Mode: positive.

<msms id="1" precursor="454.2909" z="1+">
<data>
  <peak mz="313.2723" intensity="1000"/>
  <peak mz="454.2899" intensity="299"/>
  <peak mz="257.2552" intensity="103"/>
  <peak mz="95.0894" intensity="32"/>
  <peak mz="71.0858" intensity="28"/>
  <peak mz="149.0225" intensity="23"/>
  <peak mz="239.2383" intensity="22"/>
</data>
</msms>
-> lysophosphatidylethanolamine; LPE 16:0; C21H44NO7P; [M+H]+. tR 95 s.
Fragment ions: 313.2723 = C19H37O3+; 454.2899 = C21H45NO7P+ (precursor)

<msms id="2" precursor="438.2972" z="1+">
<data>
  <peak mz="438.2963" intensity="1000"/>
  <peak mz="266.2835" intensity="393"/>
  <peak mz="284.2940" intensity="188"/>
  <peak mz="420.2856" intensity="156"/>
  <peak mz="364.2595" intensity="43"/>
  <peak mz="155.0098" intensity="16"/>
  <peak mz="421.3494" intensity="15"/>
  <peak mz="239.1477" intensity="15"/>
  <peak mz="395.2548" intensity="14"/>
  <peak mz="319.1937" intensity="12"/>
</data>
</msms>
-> Lipid LPE O-16:1 (C21H44NO6P, [M+H]+), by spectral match. tR 118 s.
Fragment ions: 155.0098 = C3H8O5P+; 266.2835 = C18H36N+; 284.2940 = C18H38NO+; 364.2595 = C18H39NO4P+ loss of C3H6O2; 420.2856 = C21H43NO5P+ loss of H2O; 438.2963 = C21H45NO6P+ (precursor)

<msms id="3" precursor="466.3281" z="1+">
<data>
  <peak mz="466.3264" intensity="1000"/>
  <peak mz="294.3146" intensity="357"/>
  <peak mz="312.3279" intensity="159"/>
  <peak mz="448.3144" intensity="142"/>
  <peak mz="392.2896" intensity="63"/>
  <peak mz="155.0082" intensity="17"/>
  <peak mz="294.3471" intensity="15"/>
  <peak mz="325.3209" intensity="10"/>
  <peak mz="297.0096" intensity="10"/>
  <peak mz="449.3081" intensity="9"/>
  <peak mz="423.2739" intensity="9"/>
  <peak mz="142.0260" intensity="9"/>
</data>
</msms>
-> Likely formula C23H48NO6P ([M+H]+, ion C23H49NO6P+). Estimated probability 0.98. tR 182 s.
Fragment ions: 294.3146 = C20H40N+; 312.3279 = C20H42NO+; 466.3264 = C23H49NO6P+ (precursor)

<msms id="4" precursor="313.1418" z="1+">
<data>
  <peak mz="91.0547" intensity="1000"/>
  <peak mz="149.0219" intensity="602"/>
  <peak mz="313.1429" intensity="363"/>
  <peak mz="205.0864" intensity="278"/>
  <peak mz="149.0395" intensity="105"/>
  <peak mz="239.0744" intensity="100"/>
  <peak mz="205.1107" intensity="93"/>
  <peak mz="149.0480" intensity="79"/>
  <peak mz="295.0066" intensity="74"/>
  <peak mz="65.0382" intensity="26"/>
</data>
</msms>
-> Benzyl butyl phthalate, CCCCOC(=O)c1ccccc1C(=O)OCc1ccccc1 or a close isomer (C19H20O4, [M+H]+). Likely class: Benzene and substituted derivatives. Estimated probability 0.94. tR 217 s.
Fragment ions: 91.0547 = C7H7+; 205.0864 = C12H13O3+; 313.1429 = C19H21O4+ (precursor)
Chance of each structure for C19H20O4 [M+H]+: 41% Benzyl butyl phthalate, CCCCOC(=O)c1ccccc1C(=O)OCc1ccccc1; 59% none of these

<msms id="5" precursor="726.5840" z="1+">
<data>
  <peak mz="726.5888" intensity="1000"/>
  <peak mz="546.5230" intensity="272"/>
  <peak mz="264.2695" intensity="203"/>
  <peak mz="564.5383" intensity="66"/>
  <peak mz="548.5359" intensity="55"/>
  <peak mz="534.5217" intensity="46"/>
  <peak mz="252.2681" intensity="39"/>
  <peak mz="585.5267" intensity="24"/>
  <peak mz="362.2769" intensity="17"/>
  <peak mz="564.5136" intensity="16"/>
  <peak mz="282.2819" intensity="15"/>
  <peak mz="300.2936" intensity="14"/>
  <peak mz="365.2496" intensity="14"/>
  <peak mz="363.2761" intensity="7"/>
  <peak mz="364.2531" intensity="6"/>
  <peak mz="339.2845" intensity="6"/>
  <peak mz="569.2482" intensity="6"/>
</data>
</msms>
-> Head-group and chain ions give hexosylceramide: HexCer 18:1;O2/18:1, C42H79NO8, [M+H]+. tR 399 s.
Fragment ions: 252.2681 = C17H34N+; 264.2695 = C18H34N+; 365.2496 = C25H33O2+; 534.5217 = C35H68NO2+; 546.5230 = C36H68NO2+; 564.5136 = C39H66NO+; 564.5383 = C36H70NO3+; 585.5267 = C39H69O3+; 726.5888 = C42H80NO8+ (precursor)

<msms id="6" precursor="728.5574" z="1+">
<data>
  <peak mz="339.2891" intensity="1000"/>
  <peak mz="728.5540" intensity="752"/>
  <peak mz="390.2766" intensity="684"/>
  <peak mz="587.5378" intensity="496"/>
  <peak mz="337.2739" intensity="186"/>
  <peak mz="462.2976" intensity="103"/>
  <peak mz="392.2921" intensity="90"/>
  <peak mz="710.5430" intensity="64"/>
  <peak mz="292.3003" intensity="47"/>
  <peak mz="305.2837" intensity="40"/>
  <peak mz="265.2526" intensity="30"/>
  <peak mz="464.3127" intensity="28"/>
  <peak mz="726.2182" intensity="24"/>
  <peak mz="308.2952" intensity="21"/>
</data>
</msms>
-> Likely formula C41H78NO7P ([M+H]+, ion C41H79NO7P+). Likely class: Glycerophospholipids. Estimated probability 0.98. tR 443 s.
Fragment ions: 292.3003 = C20H38N+; 305.2837 = C21H37O+; 337.2739 = C21H37O3+; 339.2891 = C21H39O3+; 392.2921 = C20H43NO4P+; 462.2976 = C23H45NO6P+; 587.5378 = C39H71O3+; 728.5540 = C41H79NO7P+ (precursor)

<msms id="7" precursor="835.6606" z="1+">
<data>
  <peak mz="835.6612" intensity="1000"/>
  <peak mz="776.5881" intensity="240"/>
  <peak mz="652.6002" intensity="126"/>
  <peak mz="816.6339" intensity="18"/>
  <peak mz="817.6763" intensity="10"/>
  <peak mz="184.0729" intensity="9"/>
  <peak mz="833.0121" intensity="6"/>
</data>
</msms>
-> Lipid SM 42:2;O2 (C47H93N2O6P, [M+Na]+); chains and positions are not fixed. Estimated probability 0.95. tR 464 s.
Fragment ions: 776.5881 = C44H84NNaO6P+ loss of C3H9N; 835.6612 = C47H93N2NaO6P+ (precursor)

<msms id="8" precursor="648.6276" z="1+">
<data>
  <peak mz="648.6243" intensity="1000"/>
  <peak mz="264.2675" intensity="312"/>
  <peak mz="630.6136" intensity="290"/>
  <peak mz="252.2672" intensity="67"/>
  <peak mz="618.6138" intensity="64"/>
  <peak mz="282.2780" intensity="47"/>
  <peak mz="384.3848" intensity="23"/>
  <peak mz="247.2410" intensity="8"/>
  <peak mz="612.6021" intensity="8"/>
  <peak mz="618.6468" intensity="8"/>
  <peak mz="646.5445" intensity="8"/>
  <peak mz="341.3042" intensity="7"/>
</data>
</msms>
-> Level 3: Cer 18:1;O2/24:1 | C42H81NO3 | [M+H]+. tR 498 s.
Fragment ions: 252.2672 = C17H34N+; 264.2675 = C18H34N+; 282.2780 = C18H36NO+; 384.3848 = C24H50NO2+; 648.6243 = C42H82NO3+ (precursor)

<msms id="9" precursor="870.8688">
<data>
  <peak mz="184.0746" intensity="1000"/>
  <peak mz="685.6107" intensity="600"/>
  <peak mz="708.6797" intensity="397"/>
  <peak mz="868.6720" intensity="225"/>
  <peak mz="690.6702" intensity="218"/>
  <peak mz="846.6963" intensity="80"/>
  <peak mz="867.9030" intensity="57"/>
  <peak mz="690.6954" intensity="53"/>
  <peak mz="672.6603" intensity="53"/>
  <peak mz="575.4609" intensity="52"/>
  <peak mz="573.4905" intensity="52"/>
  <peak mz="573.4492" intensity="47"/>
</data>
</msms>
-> No confident match or formula. tR 522 s.

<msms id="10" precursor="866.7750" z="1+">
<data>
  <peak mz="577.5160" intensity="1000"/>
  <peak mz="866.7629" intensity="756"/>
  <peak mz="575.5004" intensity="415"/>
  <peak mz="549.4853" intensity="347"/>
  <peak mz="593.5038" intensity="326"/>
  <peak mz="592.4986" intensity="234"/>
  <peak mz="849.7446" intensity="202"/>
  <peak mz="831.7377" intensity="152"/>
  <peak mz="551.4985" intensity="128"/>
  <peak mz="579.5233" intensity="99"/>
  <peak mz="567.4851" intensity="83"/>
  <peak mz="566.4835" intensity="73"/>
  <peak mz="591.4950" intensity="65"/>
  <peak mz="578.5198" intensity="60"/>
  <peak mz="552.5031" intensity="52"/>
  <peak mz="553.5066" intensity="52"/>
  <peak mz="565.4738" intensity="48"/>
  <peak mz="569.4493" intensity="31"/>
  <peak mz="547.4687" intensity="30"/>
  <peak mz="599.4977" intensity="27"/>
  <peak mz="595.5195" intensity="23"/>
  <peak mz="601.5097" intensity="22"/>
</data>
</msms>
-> The ion is C53H104NO7+. Estimated probability 0.91. tR 573 s.
Fragment ions: 549.4853 = C35H65O4+; 577.5160 = C37H69O4+; 593.5038 = C36H67NO5+•

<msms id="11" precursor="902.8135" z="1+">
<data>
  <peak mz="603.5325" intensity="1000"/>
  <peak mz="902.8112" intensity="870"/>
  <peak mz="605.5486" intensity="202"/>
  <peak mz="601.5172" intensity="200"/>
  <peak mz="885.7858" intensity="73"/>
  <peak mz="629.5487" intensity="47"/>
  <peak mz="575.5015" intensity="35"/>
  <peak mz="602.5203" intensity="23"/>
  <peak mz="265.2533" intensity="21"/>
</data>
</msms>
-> triacylglycerol; TG 54:3; C57H104O6; [M+NH4]+. tR 649 s.
Fragment ions: 601.5172 = C39H69O4+; 603.5325 = C39H71O4+; 605.5486 = C39H73O4+; 629.5487 = C41H73O4+; 885.7858 = C57H105O6+ loss of NH3; 902.8112 = C57H108NO6+ (precursor)

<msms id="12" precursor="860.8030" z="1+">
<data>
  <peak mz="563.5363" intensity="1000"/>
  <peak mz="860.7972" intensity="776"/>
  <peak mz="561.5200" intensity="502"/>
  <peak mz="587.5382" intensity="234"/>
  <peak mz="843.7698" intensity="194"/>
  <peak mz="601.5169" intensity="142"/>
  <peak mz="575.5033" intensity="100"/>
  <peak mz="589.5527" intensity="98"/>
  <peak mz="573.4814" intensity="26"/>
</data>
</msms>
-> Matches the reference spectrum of TG O-52:3: C55H102O5, ion [M+NH4]+. Sum composition; the individual chains are not resolved. tR 651 s.
Fragment ions: 563.5363 = C37H71O3+; 575.5033 = C37H67O4+; 587.5382 = C39H71O3+; 860.7972 = C55H106NO5+ (precursor)

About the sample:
Organism or sample type: Mus musculus
Material: Sciatic Nerve
Health: control
Method: positive ion mode
Genotype: db/m control
Project: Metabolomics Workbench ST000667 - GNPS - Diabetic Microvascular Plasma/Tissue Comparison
Keywords: Metabolomics Workbench, ST000667, MS analysis
